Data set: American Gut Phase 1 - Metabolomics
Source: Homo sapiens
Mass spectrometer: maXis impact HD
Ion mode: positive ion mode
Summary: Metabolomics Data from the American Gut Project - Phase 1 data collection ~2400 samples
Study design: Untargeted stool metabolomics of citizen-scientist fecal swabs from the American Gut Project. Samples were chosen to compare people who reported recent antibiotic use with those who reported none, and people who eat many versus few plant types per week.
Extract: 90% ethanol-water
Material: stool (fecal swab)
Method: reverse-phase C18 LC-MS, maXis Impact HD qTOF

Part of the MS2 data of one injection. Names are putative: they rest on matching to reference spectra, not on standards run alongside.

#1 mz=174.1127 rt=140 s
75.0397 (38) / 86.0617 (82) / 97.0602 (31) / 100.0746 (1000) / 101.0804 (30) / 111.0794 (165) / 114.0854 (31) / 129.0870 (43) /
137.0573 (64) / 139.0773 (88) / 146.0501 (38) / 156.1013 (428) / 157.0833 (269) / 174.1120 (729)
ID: C8H16NO3+; most likely C8H15NO3 as [M+H]+. No structure assigned. Confidence 0.98.
Annotated peaks: 100.0746: C5H10NO+ (C3H6O2 lost); 111.0794: C7H11O+ (CH5NO2 lost); 156.1013: C8H14NO2+ (H2O lost); 174.1120: C8H16NO3+ (precursor)

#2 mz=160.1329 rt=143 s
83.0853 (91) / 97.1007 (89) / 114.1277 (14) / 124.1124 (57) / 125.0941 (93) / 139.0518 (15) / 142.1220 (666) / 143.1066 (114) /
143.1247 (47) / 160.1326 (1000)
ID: Pregabalin, C8H17NO2, [M+H]+, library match (level 2). SMILES CC(C)CC(CN)CC(=O)O.
Annotated peaks: 83.0853: C6H11+ (C2H7NO2 lost); 97.1007: C7H13+ (CH5NO2 lost); 124.1124: C8H14N+ (2 H2O lost); 142.1220: C8H16NO+ (H2O lost); 143.1066: C8H15O2+ (NH3 lost); 160.1326: C8H18NO2+ (precursor)

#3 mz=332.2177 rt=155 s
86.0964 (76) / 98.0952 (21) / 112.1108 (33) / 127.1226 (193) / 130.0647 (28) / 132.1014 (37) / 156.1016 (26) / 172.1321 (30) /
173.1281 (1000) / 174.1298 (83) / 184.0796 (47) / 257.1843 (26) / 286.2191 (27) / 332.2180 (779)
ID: C15H30N3O5+; most likely C15H29N3O5 as [M+H]+. No structure assigned. Likely class: Carboxylic acids and derivatives. Confidence 0.91.
Annotated peaks: 86.0964: C5H12N+; 127.1226: C7H15N2+; 173.1281: C8H17N2O2+; 332.2180: C15H30N3O5+ (precursor)

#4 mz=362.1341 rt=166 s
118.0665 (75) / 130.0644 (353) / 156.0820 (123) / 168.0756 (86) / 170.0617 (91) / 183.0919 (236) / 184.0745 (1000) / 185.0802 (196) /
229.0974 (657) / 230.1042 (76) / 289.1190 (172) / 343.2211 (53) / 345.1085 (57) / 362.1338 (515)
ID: Formula only (level 4): C17H19N3O6, [M+H]+.
Annotated peaks: 130.0644: C9H8N+; 168.0756: C7H10N3O2+; 183.0919: C12H11N2+; 184.0745: C12H10NO+; 229.0974: C13H13N2O2+; 345.1085: C17H17N2O6+ (NH3 lost); 362.1338: C17H20N3O6+ (precursor)

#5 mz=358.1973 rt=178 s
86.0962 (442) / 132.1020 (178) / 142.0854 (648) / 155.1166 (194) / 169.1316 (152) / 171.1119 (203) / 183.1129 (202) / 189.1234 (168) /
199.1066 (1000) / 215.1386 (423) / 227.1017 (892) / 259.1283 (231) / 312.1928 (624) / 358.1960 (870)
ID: C16H28N3O6+; most likely C16H27N3O6 as [M+H]+. No structure assigned. Likely class: Carboxylic acids and derivatives. Confidence 0.95.
Annotated peaks: 86.0962: C5H12N+; 132.1020: C6H14NO2+; 142.0854: C7H12NO2+; 155.1166: C8H15N2O+; 171.1119: C8H15N2O2+; 183.1129: C9H15N2O2+; 189.1234: C8H17N2O3+; 199.1066: C9H15N2O3+; 215.1386: C10H19N2O3+; 227.1017: C10H15N2O4+; 259.1283: C11H19N2O5+ (C5H9NO lost); 358.1960: C16H28N3O6+ (precursor)

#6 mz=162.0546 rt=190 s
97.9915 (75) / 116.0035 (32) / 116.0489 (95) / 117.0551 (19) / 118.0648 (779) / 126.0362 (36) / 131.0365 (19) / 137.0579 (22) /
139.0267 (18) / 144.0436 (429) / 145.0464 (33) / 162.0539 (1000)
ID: C9H8NO2+; most likely C9H7NO2 as [M+H]+. No structure assigned. Confidence 0.99.
Ranked candidates for C9H7NO2 [M+H]+: Indole-3-carboxylic acid, O=C(O)c1c[nH]c2ccccc12 0.30; 3aH-indole-6-carboxylic acid, O=C(O)C1=CC2=NC=CC2C=C1 0.07; 3aH-indole-5-carboxylic acid, O=C(O)C1=CC2C=CN=C2C=C1 0.05; other 0.58
Annotated peaks: 116.0489: C8H6N+ (CH2O2 lost); 118.0648: C8H8N+ (CO2 lost); 144.0436: C9H6NO+ (H2O lost); 162.0539: C9H8NO2+ (precursor)

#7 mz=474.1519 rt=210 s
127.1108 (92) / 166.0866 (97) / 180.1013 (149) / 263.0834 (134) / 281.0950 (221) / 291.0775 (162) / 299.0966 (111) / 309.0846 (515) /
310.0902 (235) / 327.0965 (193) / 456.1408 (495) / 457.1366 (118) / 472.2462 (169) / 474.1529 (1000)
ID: Formula only (level 4): ion C20H21FN7O6+; adduct uncertain.
Annotated peaks: 127.1108: C8H15O+; 180.1013: C10H14NO2+; 263.0834: C16H10FN3+•; 456.1408: C20H19FN7O5+ (H2O lost); 474.1529: C20H21FN7O6+ (precursor)

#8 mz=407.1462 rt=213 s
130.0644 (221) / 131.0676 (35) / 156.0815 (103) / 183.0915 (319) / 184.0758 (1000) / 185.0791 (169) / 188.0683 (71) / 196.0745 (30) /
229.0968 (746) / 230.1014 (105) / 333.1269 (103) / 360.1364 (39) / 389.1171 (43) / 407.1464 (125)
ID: Unassigned.

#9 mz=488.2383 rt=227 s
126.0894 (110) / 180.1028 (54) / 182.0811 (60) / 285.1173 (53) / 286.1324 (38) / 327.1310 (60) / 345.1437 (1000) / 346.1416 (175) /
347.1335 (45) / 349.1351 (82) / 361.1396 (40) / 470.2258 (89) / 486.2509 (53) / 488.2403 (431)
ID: Composition C25H34N3O7+; not identified further. Confidence 0.96.
Annotated peaks: 182.0811: C9H12NO3+; 345.1437: C18H21N2O5+; 346.1416: C22H20NO3+; 470.2258: C25H32N3O6+ (H2O lost); 488.2403: C25H34N3O7+ (precursor)

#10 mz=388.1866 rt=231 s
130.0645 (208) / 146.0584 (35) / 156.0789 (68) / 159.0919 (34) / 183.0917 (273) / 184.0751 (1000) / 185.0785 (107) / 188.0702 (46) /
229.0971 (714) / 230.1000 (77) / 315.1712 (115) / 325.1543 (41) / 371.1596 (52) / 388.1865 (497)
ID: No annotation.

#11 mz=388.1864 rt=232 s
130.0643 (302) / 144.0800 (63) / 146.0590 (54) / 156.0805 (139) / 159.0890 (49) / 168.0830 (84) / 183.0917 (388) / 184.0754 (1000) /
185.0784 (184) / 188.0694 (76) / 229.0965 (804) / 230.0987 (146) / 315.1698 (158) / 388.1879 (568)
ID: Formula C20H25N3O5 ([M+H]+), rings plus double bonds: 10. No structure assigned.
Annotated peaks: 130.0643: C9H8N+; 144.0800: C10H10N+; 146.0590: C9H8NO+; 156.0805: C11H10N+; 183.0917: C12H11N2+; 184.0754: C12H10NO+; 188.0694: C11H10NO2+; 229.0965: C13H13N2O2+; 315.1698: C18H23N2O3+ (C2H3NO2 lost); 388.1879: C20H26N3O5+ (precursor)

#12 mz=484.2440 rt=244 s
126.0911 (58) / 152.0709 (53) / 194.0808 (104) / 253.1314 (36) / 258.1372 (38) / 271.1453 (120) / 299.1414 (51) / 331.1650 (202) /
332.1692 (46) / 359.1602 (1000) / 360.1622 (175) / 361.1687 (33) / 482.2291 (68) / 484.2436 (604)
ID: Composition C26H34N3O6+; not identified further. Likely class: Tetrapyrroles and derivatives. Confidence 0.98.
Annotated peaks: 126.0911: C7H12NO+; 152.0709: C8H10NO2+; 194.0808: C10H12NO3+; 331.1650: C18H23N2O4+; 359.1602: C19H23N2O5+; 484.2436: C26H34N3O6+ (precursor)

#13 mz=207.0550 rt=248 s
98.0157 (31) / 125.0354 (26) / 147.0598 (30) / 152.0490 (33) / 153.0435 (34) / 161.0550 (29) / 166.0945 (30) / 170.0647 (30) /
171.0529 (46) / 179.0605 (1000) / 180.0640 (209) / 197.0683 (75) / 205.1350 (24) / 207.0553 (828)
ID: Composition C13H7N2O+; not identified further. Confidence 1.00.
Annotated peaks: 179.0605: C12H7N2+ (CO lost); 207.0553: C13H7N2O+ (precursor)

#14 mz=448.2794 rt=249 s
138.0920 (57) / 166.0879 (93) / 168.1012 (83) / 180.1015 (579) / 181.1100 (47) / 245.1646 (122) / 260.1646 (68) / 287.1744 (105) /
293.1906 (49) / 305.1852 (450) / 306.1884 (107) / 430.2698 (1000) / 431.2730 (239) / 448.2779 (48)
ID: Composition C24H38N3O5+; not identified further. Likely class: Tetrapyrroles and derivatives. Confidence 0.93.
Annotated peaks: 168.1012: C9H14NO2+; 180.1015: C10H14NO2+; 245.1646: C15H21N2O+; 260.1646: C16H22NO2+; 287.1744: C17H23N2O2+; 293.1906: C21H25O+; 305.1852: C17H25N2O3+; 430.2698: C24H36N3O4+ (H2O lost); 448.2779: C24H38N3O5+ (precursor)

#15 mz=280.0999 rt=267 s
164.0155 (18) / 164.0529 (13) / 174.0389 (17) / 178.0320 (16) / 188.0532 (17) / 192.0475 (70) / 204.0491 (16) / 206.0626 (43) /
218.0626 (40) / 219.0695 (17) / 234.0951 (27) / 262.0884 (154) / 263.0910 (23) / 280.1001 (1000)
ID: Composition C14H18NO3S+; not identified further. Confidence 0.99.
Annotated peaks: 164.0155: C8H6NOS+; 164.0529: C9H10NS+; 178.0320: C9H8NOS+; 188.0532: C11H10NS+ (C3H8O3 lost); 192.0475: C10H10NOS+ (C4H8O2 lost); 206.0626: C11H12NOS+ (C3H6O2 lost); 218.0626: C12H12NOS+ (C2H6O2 lost); 234.0951: C13H16NOS+ (CH2O2 lost); 262.0884: C14H16NO2S+ (H2O lost); 280.1001: C14H18NO3S+ (precursor)

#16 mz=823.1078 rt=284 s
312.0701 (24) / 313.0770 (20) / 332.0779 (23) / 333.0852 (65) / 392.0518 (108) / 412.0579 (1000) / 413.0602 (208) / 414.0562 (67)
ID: Composition C34H25F6N6O8S2+; not identified further. Likely class: Azoles. Confidence 0.98.

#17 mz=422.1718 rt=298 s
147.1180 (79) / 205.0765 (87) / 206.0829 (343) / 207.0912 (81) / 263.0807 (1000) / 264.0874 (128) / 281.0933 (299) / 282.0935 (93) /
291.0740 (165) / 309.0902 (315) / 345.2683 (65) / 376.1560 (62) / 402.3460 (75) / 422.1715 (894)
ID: Composition C23H24N3O5+; not identified further. Confidence 0.95.
Annotated peaks: 206.0829: C14H10N2+•; 207.0912: C14H11N2+; 263.0807: C16H11N2O2+; 264.0874: C16H12N2O2+•; 309.0902: C22H13O2+; 422.1715: C23H24N3O5+ (precursor)

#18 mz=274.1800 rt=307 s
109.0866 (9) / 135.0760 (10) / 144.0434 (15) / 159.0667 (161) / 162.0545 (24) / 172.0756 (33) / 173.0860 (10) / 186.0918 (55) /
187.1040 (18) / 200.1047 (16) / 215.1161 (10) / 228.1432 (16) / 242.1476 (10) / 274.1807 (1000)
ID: C17H24NO2+; most likely C17H23NO2 as [M+H]+. No structure assigned. Likely class: Quinolines and derivatives. Confidence 0.92.
Ranked candidates for C17H23NO2 [M+H]+: 2-(8-hydroxyoctyl)-1H-quinolin-4-one, O=c1cc(CCCCCCCCO)[nH]c2ccccc12 0.20; 2-heptyl-1-methoxy-4(1H)-quinolinone, CCCCCCCc1cc(=O)c2ccccc2n1OC 0.09; 2-n-octyl-4-hydroxyquinoline N-oxide, CCCCCCCCc1cc(O)c2ccccc2[n+]1[O-] 0.04; other 0.67
Annotated peaks: 144.0434: C9H6NO+; 159.0667: C10H9NO+•; 162.0545: C9H8NO2+; 172.0756: C11H10NO+; 186.0918: C12H12NO+ (C5H12O lost); 274.1807: C17H24NO2+ (precursor)

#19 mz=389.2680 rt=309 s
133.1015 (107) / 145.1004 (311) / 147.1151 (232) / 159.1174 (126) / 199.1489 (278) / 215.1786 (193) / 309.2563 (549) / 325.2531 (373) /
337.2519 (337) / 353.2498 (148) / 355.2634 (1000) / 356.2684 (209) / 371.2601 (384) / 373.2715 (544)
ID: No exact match. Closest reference: 12-Ketolithocholic acid, CC(CCC(=O)O)C1CCC2C3CCC4CC(O)CCC4(C)C3CC(=O)C12C ([M+H]+ 391.2843), shifted by -2.0157 (-H2). So [M+H]+ of C24H36O4. The link is tentative.
Annotated peaks: 133.1015: C10H13+; 145.1004: C11H13+; 159.1174: C12H15+; 215.1786: C16H23+; 309.2563: C23H33+ (CH4O4 lost); 325.2531: C23H33O+ (CH2O2 + H2O lost)

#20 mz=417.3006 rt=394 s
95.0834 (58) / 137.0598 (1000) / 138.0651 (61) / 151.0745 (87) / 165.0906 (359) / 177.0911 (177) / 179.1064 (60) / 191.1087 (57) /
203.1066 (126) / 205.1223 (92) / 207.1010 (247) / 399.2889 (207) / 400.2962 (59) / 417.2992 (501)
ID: Ion formula probably C26H41O4+. Confidence 0.76.
Annotated peaks: 137.0598: C8H9O2+; 151.0745: C9H11O2+; 165.0906: C10H13O2+; 177.0911: C11H13O2+; 179.1064: C11H15O2+; 203.1066: C13H15O2+; 205.1223: C13H17O2+; 207.1010: C12H15O3+; 399.2889: C26H39O3+ (H2O lost); 417.2992: C26H41O4+ (precursor)

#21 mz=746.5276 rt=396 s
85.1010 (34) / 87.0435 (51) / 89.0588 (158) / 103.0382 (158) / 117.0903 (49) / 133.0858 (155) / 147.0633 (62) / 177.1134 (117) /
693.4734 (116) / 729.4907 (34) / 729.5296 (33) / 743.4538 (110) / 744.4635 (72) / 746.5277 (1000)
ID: Composition C36H76NO14+; not identified further. Likely class: Carboxylic acids and derivatives. Confidence 0.97.
Annotated peaks: 85.1010: C6H13+; 87.0435: C4H7O2+; 89.0588: C4H9O2+; 103.0382: C4H7O3+; 117.0903: C6H13O2+; 133.0858: C6H13O3+; 177.1134: C11H15NO+•; 693.4734: C36H69O12+ (2 H2O + NH3 lost); 746.5277: C36H76NO14+ (precursor)

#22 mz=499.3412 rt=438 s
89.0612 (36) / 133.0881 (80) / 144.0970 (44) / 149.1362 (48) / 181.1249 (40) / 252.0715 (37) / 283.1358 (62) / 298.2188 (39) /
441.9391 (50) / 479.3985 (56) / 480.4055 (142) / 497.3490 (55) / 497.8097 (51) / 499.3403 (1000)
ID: Unassigned.

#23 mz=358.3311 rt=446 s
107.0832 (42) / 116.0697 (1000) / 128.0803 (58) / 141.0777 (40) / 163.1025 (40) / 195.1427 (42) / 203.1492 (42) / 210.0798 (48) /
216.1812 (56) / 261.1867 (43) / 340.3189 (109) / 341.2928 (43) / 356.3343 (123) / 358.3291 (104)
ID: Composition C21H44NO3+; not identified further. Confidence 0.96.
Annotated peaks: 116.0697: C5H10NO2+; 340.3189: C21H42NO2+ (H2O lost); 358.3291: C21H44NO3+ (precursor)

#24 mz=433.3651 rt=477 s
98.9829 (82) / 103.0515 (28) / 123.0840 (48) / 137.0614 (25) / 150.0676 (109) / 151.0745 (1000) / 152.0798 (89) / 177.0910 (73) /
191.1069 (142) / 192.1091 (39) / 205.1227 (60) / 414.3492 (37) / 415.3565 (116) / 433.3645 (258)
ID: C28H49O3+; most likely C28H48O3 as [M+H]+. No structure assigned. Likely class: Prenol lipids. Confidence 0.93.
Ranked candidates for C28H48O3 [M+H]+: 13'-Hydroxy-gamma-tocopherol, Cc1c(O)cc2c(c1C)OC(C)(CCCC(C)CCCC(C)CCCC(C)CO)CC2 0.30; Cc1cc(O)c(C)c2c1OC(C)(CCCC(C)CCCC(C)CCCC(C)CO)CC2 (in silico) 0.04; other 0.66
Annotated peaks: 150.0676: C9H10O2+•; 151.0745: C9H11O2+; 177.0910: C11H13O2+; 191.1069: C12H15O2+; 415.3565: C28H47O2+ (H2O lost); 433.3645: C28H49O3+ (precursor)

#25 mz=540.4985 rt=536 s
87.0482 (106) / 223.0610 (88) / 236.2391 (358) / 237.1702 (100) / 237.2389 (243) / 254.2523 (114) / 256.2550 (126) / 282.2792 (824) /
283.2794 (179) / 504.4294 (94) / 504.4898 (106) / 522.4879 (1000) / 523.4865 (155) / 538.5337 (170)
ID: Composition C33H66NO4+; not identified further. Confidence 0.99.
Annotated peaks: 282.2792: C18H36NO+; 522.4879: C33H64NO3+ (H2O lost)

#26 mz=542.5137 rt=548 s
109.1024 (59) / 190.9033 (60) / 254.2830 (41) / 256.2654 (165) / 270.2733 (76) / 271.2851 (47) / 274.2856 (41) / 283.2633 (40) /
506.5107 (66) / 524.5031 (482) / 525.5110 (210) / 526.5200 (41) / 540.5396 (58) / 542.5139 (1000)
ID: Composition C33H68NO4+; not identified further. Confidence 0.91.
Annotated peaks: 254.2830: C17H36N+; 283.2633: C18H35O2+; 524.5031: C33H66NO3+ (H2O lost); 542.5139: C33H68NO4+ (precursor)
